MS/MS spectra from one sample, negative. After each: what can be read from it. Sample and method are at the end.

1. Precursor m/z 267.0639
strong (>30%): 78.959 [O3P-] 96.970 [H2O4P-]
medium (5-30%): 105.019 [C3H5O4-] 161.025 [C9H5O3-] 267.066 [C9H16O7P- precursor]
Call: Likely formula C9H17O7P ([M-H]-, ion C9H16O7P-). Estimated probability 0.97. Collision energy 27.5.

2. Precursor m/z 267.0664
strong (>30%): 109.030 [C6H5O2-] 267.066 [C16H11O4- precursor]
medium (5-30%): 93.035 [C6H5O-] 121.030 [C7H5O2-] 145.030 [C9H5O2-] 211.077 [C14H11O2- (C2O2 lost)] 221.061 [C15H9O2- (CH2O2 lost)] 222.069 239.071 [C15H11O3- (CO lost)] 250.064 [C16H10O3-•]
Call: The ion is C16H11O4-. Estimated probability 1.00. Collision energy 27.5.

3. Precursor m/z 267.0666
strong (>30%): 267.066 [C16H11O4- precursor]
medium (5-30%): 109.030 [C6H5O2-] 193.103 209.061 [C14H9O2- (C2H2O2 lost)] 211.076 [C14H11O2- (C2O2 lost)] 221.061 [C15H9O2- (CH2O2 lost)] 222.069 [C15H10O2-•] 239.071 [C15H11O3- (CO lost)] 249.056 [C16H9O3- (H2O lost)] 250.064 [C16H10O3-•]
Call: The ion is C16H11O4-. Estimated probability 1.00. Collision energy 27.5.

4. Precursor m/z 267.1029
strong (>30%): 267.103 [C17H15O3- precursor]
medium (5-30%): 223.076 [C15H11O2- (C2H4O lost)] 239.108 [C16H15O2- (CO lost)] 251.071 [C16H11O3- (CH4 lost)]
weak (<5%): 109.030 [C6H5O2-] 121.030 [C7H5O2-] 237.092 [C16H13O2- (CH2O lost)] 238.064 [C15H10O3-•] 249.092 [C17H13O2- (H2O lost)] 265.086
Call: The ion is C17H15O3-. Estimated probability 1.00. Collision energy 27.5.

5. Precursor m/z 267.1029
strong (>30%): 207.082 [C15H11O- (C2H4O2 lost)] 223.113 [C16H15O- (CO2 lost)] 267.103 [C17H15O3- precursor]
medium (5-30%): 179.087 [C14H11- (C3H4O3 lost)] 193.103 [C15H13- (C2H2O3 lost)] 195.117 [C15H15- (C2O3 lost)] 239.072 [C15H11O3- (C2H4 lost)] 239.109 [C16H15O2- (CO lost)]
weak (<5%): 55.019 [C3H3O-] 109.029 [C6H5O2-]
Call: The ion is C17H15O3-. Estimated probability 1.00. Collision energy 27.5.

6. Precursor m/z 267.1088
strong (>30%): 59.014 [C2H3O2-] 71.014 [C3H3O2-] 89.025 [C3H5O3-] 101.025 [C4H5O3-] 113.025 [C5H5O3-] 161.046 [C6H9O5-]
medium (5-30%): 73.030 [C3H5O2-] 85.030 [C4H5O2-] 119.035 [C4H7O4-] 267.109 [C10H19O8- precursor]
Call: The ion is C10H19O8-. Estimated probability 1.00. Collision energy 27.5.

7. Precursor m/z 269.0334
strong (>30%): 98.025 [C4H4NO2-] 109.030 [C6H5O2-] 223.028 [C10H8ClN2O2- (CH2O2 lost)] 225.043 [C10H10ClN2O2- (CO2 lost)] 269.032 [C11H10ClN2O4- precursor]
medium (5-30%): 111.996 [C5H3ClN-] 121.030 [C7H5O2-] 159.046 [C10H7O2-] 186.956 197.049 [C9H10ClN2O- (C2O3 lost)]
Call: The ion is C11H10ClN2O4-. Estimated probability 0.96. Collision energy 27.5.

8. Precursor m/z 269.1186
strong (>30%): 241.123 [C16H17O2- (CO lost)] 269.118 [C17H17O3- precursor]
medium (5-30%): 225.092 [C15H13O2- (C2H4O lost)] 226.100 [C15H14O2-•]
weak (<5%): 186.956 242.127 253.087 [C16H13O3- (CH4 lost)] 254.095
Call: Likely formula C17H18O3 ([M-H]-, ion C17H17O3-). Estimated probability 0.99. Collision energy 27.5.
Chance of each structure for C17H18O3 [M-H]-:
  Neocryptotanshinone II, CC1=C(O)C(=O)c2c(ccc3c2CCCC3(C)C)C1=O: 0.30
  2-hydroxy-4-[2-(4-methoxyphenyl)propan-2-yl]benzaldehyde, COc1ccc(C(C)(C)c2ccc(C=O)c(O)c2)cc1: 0.05
  CC1=C(O)C(=O)c2ccc3c(c2C1=O)CCCC3(C)C: 0.04
  something else: 0.61

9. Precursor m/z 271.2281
strong (>30%): 225.223 [C15H29O- (CH2O2 lost)] 271.228 [C16H31O3- precursor]
weak (<5%): 59.014 116.928 223.207 [C15H27O- (CH4O2 lost)] 226.226 253.218
Call: The ion is C16H31O3-. Class: Fatty Acyls. Estimated probability 1.00. Collision energy 27.5.

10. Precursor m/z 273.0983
strong (>30%): 59.014 [C2H3O2-] 87.009 [C3H3O3-] 103.004 [C3H3O4-] 112.988 [C4HO4-] 141.092 [C8H13O2-] 149.009 [C4H5O6-]
medium (5-30%): 72.993 [C2HO3-] 130.999 [C4H3O5-] 273.097 [C12H17O7- precursor]
weak (<5%): 84.993 [C3HO3-]
Call: Likely formula C12H18O7 ([M-H]-, ion C12H17O7-). Estimated probability 0.99. Collision energy 27.5.

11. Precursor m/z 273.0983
strong (>30%): 59.014 [C2H3O2-] 112.988 [C4HO4-] 141.092 [C8H13O2-]
medium (5-30%): 87.009 [C3H3O3-] 103.004 [C3H3O4-]
weak (<5%): 72.993 84.993 130.999 [C4H3O5-] 273.099 [C12H17O7- precursor]
Call: Likely formula C12H18O7 ([M-H]-, ion C12H17O7-). Estimated probability 0.99. Collision energy 27.5.

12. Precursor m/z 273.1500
strong (>30%): 273.150 [C17H21O3- precursor]
medium (5-30%): 201.056 [C12H9O3- (C5H12 lost)]
weak (<5%): 82.006 121.030 [C7H5O2-] 187.040 202.062 215.071 [C13H11O3- (C4H10 lost)] 243.103 [C15H15O3- (C2H6 lost)] 257.119 [C16H17O3- (CH4 lost)] 258.126 [C16H18O3-•]
Call: Likely formula C17H22O3 ([M-H]-, ion C17H21O3-). Estimated probability 1.00. Collision energy 27.5.
Chance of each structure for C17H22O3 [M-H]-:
  nimbidiol, CC1(C)CCCC2(C)c3cc(O)c(O)cc3C(=O)CC12: 0.39
  CC1(C)CCCC23COC(CC12)c1cc(O)c(O)cc13: 0.06
  something else: 0.55

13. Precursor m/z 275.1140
strong (>30%): 59.014 [C2H3O2-] 112.988 [C4HO4-] 143.108 [C8H15O2-]
medium (5-30%): 87.009 [C3H3O3-] 103.004 [C3H3O4-]
weak (<5%): 84.993 144.111 157.066 175.077 245.118
Call: The ion is C12H19O7-. Estimated probability 1.00. Collision energy 27.5.

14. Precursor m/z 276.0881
strong (>30%): 248.093 [C13H14NO4- (CO lost)] 276.088 [C14H14NO5- precursor]
medium (5-30%): 188.072 [C11H10NO2- (C3H4O3 lost)] 203.035 [C11H7O4- (C3H7NO lost)] 204.030 [C10H6NO4- (C4H8O lost)] 216.067 [C12H10NO3- (C2H4O2 lost)] 217.074 [C12H11NO3-•] 218.059 220.062 [C11H10NO4- (C3H4O lost)] 244.062 [C13H10NO4- (CH4O lost)]
Call: The ion is C14H14NO5-. Estimated probability 0.91. Collision energy 27.5.

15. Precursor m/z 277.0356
strong (>30%): 145.030 [C9H5O2-] 147.045 [C9H7O2-] 175.040 [C10H7O3-] 203.035 [C11H7O4- (C2H2O3 lost)] 277.035 [C13H9O7- precursor]
medium (5-30%): 72.993 [C2HO3-] 119.050 161.061 [C10H9O2-] 215.035 [C12H7O4- (CH2O3 lost)] 259.025 [C13H7O6- (H2O lost)]
Call: Likely formula C13H10O7 ([M-H]-, ion C13H9O7-). Estimated probability 0.99. Collision energy 27.5.

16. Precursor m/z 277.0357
strong (>30%): 145.030 [C9H5O2-] 147.045 [C9H7O2-] 175.040 [C10H7O3-] 203.035 [C11H7O4- (C2H2O3 lost)] 277.034 [C13H9O7- precursor]
medium (5-30%): 72.994 [C2HO3-] 119.050 143.051 [C10H7O-] 215.035 [C12H7O4- (CH2O3 lost)] 259.025 [C13H7O6- (H2O lost)]
Call: Likely formula C13H10O7 ([M-H]-, ion C13H9O7-). Estimated probability 0.98. Collision energy 27.5.

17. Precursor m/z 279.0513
strong (>30%): 119.050 [C8H7O-] 163.040 [C9H7O3-]
medium (5-30%): 71.014 [C3H3O2-] 115.004 [C4H3O4-]
weak (<5%): 164.044
Call: Likely formula C13H12O7 ([M-H]-, ion C13H11O7-). Estimated probability 1.00. Collision energy 27.5.
Chance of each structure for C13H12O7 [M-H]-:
  2-(p-coumaroyl)malic acid, O=C(O)CC(OC(=O)C=Cc1ccc(O)cc1)C(=O)O: 0.45
  something else: 0.55

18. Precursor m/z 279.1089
strong (>30%): 59.014 [C2H3O2-] 71.014 [C3H3O2-] 89.025 [C3H5O3-]
medium (5-30%): 85.030 [C4H5O2-] 99.045 [C5H7O2-] 101.025 [C4H5O3-] 113.025 [C5H5O3-] 119.035 [C4H7O4-] 179.056 [C6H11O6-] 279.109 [C11H19O8- precursor]
Call: Likely formula C11H20O8 ([M-H]-, ion C11H19O8-). Estimated probability 0.98. Collision energy 27.5.

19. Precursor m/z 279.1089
strong (>30%): 59.014 [C2H3O2-] 117.056 [C5H9O3-]
medium (5-30%): 71.014 [C3H3O2-] 73.030 [C3H5O2-] 89.025 [C3H5O3-] 101.025 [C4H5O3-] 113.025 [C5H5O3-] 119.035 [C4H7O4-] 136.968 279.109 [C11H19O8- precursor]
Call: Likely formula C11H20O8 ([M-H]-, ion C11H19O8-). Estimated probability 0.97. Collision energy 27.5.

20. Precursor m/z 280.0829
strong (>30%): 82.030 [C4H4NO-] 123.045 [C7H7O2-] 135.045 [C8H7O2-] 236.093 [C12H14NO4- (CO2 lost)] 280.083 [C13H14NO6- precursor]
medium (5-30%): 72.046 [C3H6NO-] 98.025 [C4H4NO2-] 100.041 [C4H6NO2-] 152.072 [C8H10NO2-] 234.077 [C12H12NO4- (CH2O2 lost)]
Call: The ion is C13H14NO6-. Estimated probability 1.00. Collision energy 27.5.
